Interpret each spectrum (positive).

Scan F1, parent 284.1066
  mz 50.930 abund 263
  mz 104.070 abund 1642 = C4H10NO2+
  mz 122.081 abund 6196 = C4H12NO3+
  mz 163.032 abund 10000 = C8H7N2S+
  mz 163.876 abund 353
  mz 177.054 abund 336
  mz 181.042 abund 747 = C8H9N2OS+
  mz 284.106 abund 6216 = C12H18N3O3S+ precursor
Annotation: Ion C12H18N3O3S+, likely [M+H]+ of C12H17N3O3S; structure open. Another ion of the same compound would help confirm this. Retention 111 s.

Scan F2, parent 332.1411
  mz 70.065 abund 126 = C4H8N+
  mz 191.062 abund 117 = C10H8FN2O+
  mz 205.077 abund 243
  mz 231.056 abund 222 = C12H8FN2O2+
  mz 231.094 abund 341 = C13H12FN2O+
  mz 245.109 abund 1537 = C14H14FN2O+ (loss of C3H5NO2)
  mz 249.065 abund 116
  mz 268.144 abund 119 = C16H18N3O+ (loss of CHFO2)
  mz 288.151 abund 2725 = C16H19FN3O+ (loss of CO2)
  mz 310.909 abund 129
  mz 312.134 abund 175 = C17H18N3O3+ (loss of HF)
  mz 332.141 abund 10000 = C17H19FN3O3+ precursor
Annotation: Ion C17H19FN3O3+, likely [M+H]+ of C17H18FN3O3; structure open. Likely class: Quinolines and derivatives. Retention 160 s.

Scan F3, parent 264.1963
  mz 58.066 abund 1249 = C3H8N+
  mz 73.989 abund 379
  mz 91.054 abund 4941 = C7H7+
  mz 161.168 abund 403
  mz 172.133 abund 2493 = C9H18NO2+ (loss of C7H8)
  mz 214.181 abund 396 = C12H24NO2+ (loss of C4H2)
  mz 264.196 abund 10000 = C16H26NO2+ precursor
Annotation: Ion C16H26NO2+, likely [M]+ of C16H26NO2; structure open. Likely class: Benzene and substituted derivatives. Retention 167 s.
Candidates for C16H26NO2 [M]+, with the chance of each: C[N+](C)(CCCCCCC(=O)O)Cc1ccccc1 (in silico), p=0.18; other, p=0.82

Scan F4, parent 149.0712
  mz 95.049 abund 136
  mz 105.034 abund 5137 = C7H5O+ (loss of CH4N2)
  mz 107.950 abund 428
  mz 121.028 abund 439
  mz 121.076 abund 344 = C7H9N2+ (loss of CO)
  mz 125.961 abund 455
  mz 130.967 abund 459
  mz 134.047 abund 406
  mz 149.071 abund 10000 = C8H9N2O+ precursor
Annotation: Ion C8H9N2O+, likely [M+H]+ of C8H8N2O; structure open. Retention 169 s.
Candidates for C8H8N2O [M+H]+, with the chance of each: 5-methyl-1,3-dihydrobenzimidazol-2-one, Cc1ccc2[nH]c(=O)[nH]c2c1, p=0.28; 4-methyl-1,3-dihydrobenzimidazol-2-one, Cc1cccc2[nH]c(=O)[nH]c12, p=0.05; other, p=0.67

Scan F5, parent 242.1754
  mz 60.081 abund 500 = C3H10N+
  mz 66.030 abund 102
  mz 81.070 abund 183 = C6H9+
  mz 95.085 abund 383 = C7H11+
  mz 112.852 abund 136
  mz 138.128 abund 1486 = C9H16N+
  mz 139.838 abund 135
  mz 145.989 abund 126
  mz 156.138 abund 360 = C9H18NO+ (loss of C4H6O2)
  mz 242.175 abund 10000 = C13H24NO3+ precursor
Annotation: Ion formula C13H24NO3+; adduct and structure open. Retention 217 s.
Candidates, with the chance of each: CC(C)(O)C(=O)OC1CC2CCC(C1)[N+]2(C)C as [M]+ (in silico), p=0.10; CC(O)CC(=O)OC12CCCC(C(C)C1)N2C as [M+H]+, p=0.03; other, p=0.87

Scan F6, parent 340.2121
  mz 57.070 abund 1580 = C4H9+
  mz 84.961 abund 284
  mz 97.065 abund 274 = C6H9O+
  mz 104.071 abund 2347 = C4H10NO2+
  mz 124.147 abund 282
  mz 132.065 abund 505 = C5H10NO3+
  mz 160.061 abund 626 = C6H10NO4+
  mz 167.143 abund 1302 = C11H19O+
  mz 180.066 abund 445 = C9H10NO3+
  mz 218.814 abund 304
  mz 228.086 abund 1080 = C10H14NO5+
  mz 229.052 abund 307
  mz 236.129 abund 1327 = C13H18NO3+
  mz 238.143 abund 385 = C13H20NO3+
  mz 266.138 abund 753
  mz 284.149 abund 928 = C14H22NO5+ (loss of C4H8)
  mz 322.203 abund 805
  mz 340.212 abund 10000 = C18H30NO5+ precursor
Annotation: Ion C18H30NO5+, likely [M+H]+ of C18H29NO5; structure open. Retention 232 s.

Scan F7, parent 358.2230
  mz 86.060 abund 1464 = C4H8NO+
  mz 88.018 abund 550
  mz 95.085 abund 677 = C7H11+
  mz 104.071 abund 1649 = C4H10NO2+
  mz 109.101 abund 1174 = C8H13+
  mz 122.081 abund 1357 = C4H12NO3+
  mz 125.096 abund 521 = C8H13O+
  mz 139.075 abund 732 = C8H11O2+
  mz 149.133 abund 1113 = C11H17+
  mz 151.148 abund 557 = C11H19+
  mz 193.932 abund 514
  mz 195.137 abund 2266 = C12H19O2+
  mz 211.784 abund 641
  mz 280.176 abund 620 = C12H26NO6+ (loss of C6H6)
  mz 340.212 abund 10000 = C18H30NO5+ (loss of H2O)
  mz 358.223 abund 4163 = C18H32NO6+ precursor
Annotation: Ion formula C18H32NO6+; adduct and structure open. Retention 240 s.

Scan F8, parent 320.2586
  mz 58.066 abund 742 = C3H8N+
  mz 91.054 abund 4585 = C7H7+
  mz 228.196 abund 2542 = C13H26NO2+ (loss of C7H8)
  mz 273.334 abund 601
  mz 284.699 abund 540
  mz 320.258 abund 10000 = C20H34NO2+ precursor
Annotation: Ion C20H34NO2+, likely [M]+ of C20H34NO2; structure open. Likely class: Benzene and substituted derivatives. Retention 251 s.
Candidates for C20H34NO2 [M]+, with the chance of each: C[N+](C)(CCCCCCCCCCC(=O)O)Cc1ccccc1 (in silico), p=0.17; other, p=0.83

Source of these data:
Source given for the study: environmental samples
Acquired on: Q Exactive
Method: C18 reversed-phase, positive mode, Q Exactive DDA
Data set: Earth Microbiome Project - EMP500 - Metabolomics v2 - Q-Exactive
